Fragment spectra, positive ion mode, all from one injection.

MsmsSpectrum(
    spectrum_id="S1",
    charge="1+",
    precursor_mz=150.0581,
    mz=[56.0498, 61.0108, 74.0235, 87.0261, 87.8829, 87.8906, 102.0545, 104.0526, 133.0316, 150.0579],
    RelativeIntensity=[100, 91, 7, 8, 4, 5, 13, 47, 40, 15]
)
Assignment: Level 2: Methionine | C5H11NO2S | [M+H]+ | CSCCC(N)C(=O)O. Belongs to Organic acids and derivatives / Carboxylic acids and derivatives. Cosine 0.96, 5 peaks. Retention time: 8.1 min.

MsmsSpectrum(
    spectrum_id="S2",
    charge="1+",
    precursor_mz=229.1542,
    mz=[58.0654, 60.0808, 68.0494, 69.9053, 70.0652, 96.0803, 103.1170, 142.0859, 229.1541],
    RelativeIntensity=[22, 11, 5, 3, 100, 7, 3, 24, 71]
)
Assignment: Ion formula C11H21N2O3+; adduct and structure open. Class: Carboxylic acids and derivatives. Retention time: 8.2 min.
Possible structures for C11H20N2O3 [M]+ (probability): 0.30 Tmap, CC(C(=O)N1CCCC1C(=O)[O-])[N+](C)(C)C | 0.70 something else

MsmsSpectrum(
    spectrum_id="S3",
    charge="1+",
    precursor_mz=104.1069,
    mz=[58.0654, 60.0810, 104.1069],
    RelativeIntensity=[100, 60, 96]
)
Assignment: Ion formula C5H14NO+; adduct and structure open. Class: Organonitrogen compounds. Retention time: 8.6 min.

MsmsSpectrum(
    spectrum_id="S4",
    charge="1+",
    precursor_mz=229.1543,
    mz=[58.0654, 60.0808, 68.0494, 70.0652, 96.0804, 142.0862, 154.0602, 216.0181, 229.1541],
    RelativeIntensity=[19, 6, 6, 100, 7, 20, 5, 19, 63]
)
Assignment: Ion formula C11H21N2O3+; adduct and structure open. Class: Carboxylic acids and derivatives. Retention time: 8.8 min.
Possible structures for C11H20N2O3 [M]+ (probability): 0.30 Tmap, CC(C(=O)N1CCCC1C(=O)[O-])[N+](C)(C)C | 0.70 something else

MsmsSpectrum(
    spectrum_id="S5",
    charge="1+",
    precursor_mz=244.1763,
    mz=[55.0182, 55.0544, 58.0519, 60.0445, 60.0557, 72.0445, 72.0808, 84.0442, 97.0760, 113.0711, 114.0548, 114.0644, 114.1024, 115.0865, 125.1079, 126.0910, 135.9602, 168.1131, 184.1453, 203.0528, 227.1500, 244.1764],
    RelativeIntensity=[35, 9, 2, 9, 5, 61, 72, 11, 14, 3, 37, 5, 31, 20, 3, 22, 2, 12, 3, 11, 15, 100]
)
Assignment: Best ion formula, uncertain: C10H22N5O2+. Retention time: 8.9 min.

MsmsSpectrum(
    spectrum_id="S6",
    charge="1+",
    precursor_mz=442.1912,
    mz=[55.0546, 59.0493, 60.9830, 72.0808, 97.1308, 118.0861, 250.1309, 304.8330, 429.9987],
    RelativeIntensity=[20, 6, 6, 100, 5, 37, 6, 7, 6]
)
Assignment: Ion formula C17H32NO12+; adduct and structure open. Retention time: 9.0 min.

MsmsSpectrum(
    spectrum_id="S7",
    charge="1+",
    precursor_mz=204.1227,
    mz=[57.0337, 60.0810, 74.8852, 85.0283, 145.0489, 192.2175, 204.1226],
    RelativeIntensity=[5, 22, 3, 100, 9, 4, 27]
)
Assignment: Ion formula C9H18NO4+; adduct and structure open. Retention time: 9.0 min.

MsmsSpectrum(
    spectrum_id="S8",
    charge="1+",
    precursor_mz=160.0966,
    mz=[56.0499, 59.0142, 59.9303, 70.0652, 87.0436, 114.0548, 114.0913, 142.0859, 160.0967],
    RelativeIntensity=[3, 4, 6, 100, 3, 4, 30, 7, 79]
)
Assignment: Likely formula C7H13NO3 ([M+H]+, ion C7H14NO3+). Retention time: 9.1 min.
Possible structures for C7H13NO3 [M+H]+ (probability): 0.10 Medicanine, O=C(O)C1CCN1CCCO | 0.90 something else

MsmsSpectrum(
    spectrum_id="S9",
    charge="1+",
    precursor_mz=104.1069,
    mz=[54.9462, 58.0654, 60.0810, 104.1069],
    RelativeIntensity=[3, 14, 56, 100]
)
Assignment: Ion formula C5H14NO+; adduct and structure open. Class: Organonitrogen compounds. Retention time: 9.1 min.

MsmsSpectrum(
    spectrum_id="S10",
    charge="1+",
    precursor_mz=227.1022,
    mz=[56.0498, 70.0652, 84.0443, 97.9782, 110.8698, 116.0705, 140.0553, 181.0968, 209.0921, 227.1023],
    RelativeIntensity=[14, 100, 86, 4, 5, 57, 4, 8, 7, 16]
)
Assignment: C10H14N2O4, seen as [M+H]+. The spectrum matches PyroGlu-Pro, O=C1CCC(C(=O)N2CCCC2C(=O)O)N1 (MSI level 2). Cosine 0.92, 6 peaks. Retention time: 9.1 min.

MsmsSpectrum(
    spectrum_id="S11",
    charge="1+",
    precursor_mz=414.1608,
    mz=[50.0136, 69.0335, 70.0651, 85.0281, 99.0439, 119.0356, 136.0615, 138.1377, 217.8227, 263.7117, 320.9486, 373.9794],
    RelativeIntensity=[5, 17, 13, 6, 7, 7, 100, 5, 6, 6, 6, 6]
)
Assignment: Likely formula C16H23N5O8 ([M+H]+, ion C16H24N5O8+). Class: Purine nucleosides. Retention time: 9.3 min.

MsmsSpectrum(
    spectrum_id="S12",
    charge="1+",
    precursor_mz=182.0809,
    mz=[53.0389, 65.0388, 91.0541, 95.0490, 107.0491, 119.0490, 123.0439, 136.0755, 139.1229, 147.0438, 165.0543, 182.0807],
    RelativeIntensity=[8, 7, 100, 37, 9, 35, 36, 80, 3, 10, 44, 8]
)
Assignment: [M+H]+, C9H11NO3, NC(Cc1ccc(O)cc1)C(=O)O, Tyrosine [level 2]. Class: Organic acids and derivatives / Carboxylic acids and derivatives. Retention time: 9.6 min.

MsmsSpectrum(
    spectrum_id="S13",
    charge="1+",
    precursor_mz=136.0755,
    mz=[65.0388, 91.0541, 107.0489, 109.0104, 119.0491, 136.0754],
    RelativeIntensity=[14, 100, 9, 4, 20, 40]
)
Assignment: Ion formula C8H10NO+; adduct and structure open. Class: Phenols. May be an in-source fragment. Retention time: 9.6 min.

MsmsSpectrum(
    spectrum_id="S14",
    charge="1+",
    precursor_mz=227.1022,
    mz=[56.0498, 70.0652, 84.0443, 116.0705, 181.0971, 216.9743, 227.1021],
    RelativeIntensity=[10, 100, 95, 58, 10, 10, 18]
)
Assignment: Putatively PyroGlu-Pro (C10H14N2O4, [M+H]+): O=C1CCC(C(=O)N2CCCC2C(=O)O)N1. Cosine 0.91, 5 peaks. Retention time: 9.7 min.

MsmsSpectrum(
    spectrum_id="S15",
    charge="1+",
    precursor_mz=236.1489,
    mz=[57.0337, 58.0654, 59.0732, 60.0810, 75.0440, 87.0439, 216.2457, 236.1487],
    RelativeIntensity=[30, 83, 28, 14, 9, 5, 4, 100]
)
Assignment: Ion formula C10H22NO5+; adduct and structure open. Class: Carboxylic acids and derivatives. Retention time: 10.7 min.

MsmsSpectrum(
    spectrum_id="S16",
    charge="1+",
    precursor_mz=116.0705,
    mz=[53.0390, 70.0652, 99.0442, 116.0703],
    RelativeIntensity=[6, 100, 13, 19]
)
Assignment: Ion formula C5H10NO2+; adduct and structure open. May be an in-source fragment. Retention time: 10.7 min.

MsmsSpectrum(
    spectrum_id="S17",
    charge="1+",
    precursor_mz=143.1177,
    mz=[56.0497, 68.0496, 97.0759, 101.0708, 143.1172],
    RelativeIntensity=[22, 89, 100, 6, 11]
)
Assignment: Ion formula C7H15N2O+; adduct and structure open. Retention time: 11.3 min.

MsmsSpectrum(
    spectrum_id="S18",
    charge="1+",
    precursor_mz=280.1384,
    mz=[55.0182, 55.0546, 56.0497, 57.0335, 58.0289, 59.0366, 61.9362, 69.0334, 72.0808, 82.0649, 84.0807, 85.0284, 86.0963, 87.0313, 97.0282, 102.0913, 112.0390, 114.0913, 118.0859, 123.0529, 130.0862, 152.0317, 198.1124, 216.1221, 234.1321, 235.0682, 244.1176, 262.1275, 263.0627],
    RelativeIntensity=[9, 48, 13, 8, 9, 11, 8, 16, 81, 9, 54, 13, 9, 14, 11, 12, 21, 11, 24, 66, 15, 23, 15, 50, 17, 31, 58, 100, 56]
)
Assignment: Likely formula C11H21NO7 ([M+H]+, ion C11H22NO7+). Class: Carboxylic acids and derivatives. Retention time: 12.5 min.
Possible structures for C11H21NO7 [M+H]+ (probability): 0.09 CC(C)C(NCC(=O)C(O)C(O)C(O)CO)C(=O)O | 0.08 N-(1-Deoxy-1-fructosyl)valine, CC(C)C(NCC1(O)OC(CO)C(O)C1O)C(=O)O | 0.06 N-(1-deoxy-fructopyranos-1-yl)-valine betaine, CC(C)C(NCC1(O)OCC(O)C(O)C1O)C(=O)O | 0.77 something else

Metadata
MS platform: Q Exactive
Run details: run type: pooled QC; method: positive mode, MS2
Title: "BeerOmics" Cold Spring Harbor metabolomics course
Tags: beeromics, beer
Repository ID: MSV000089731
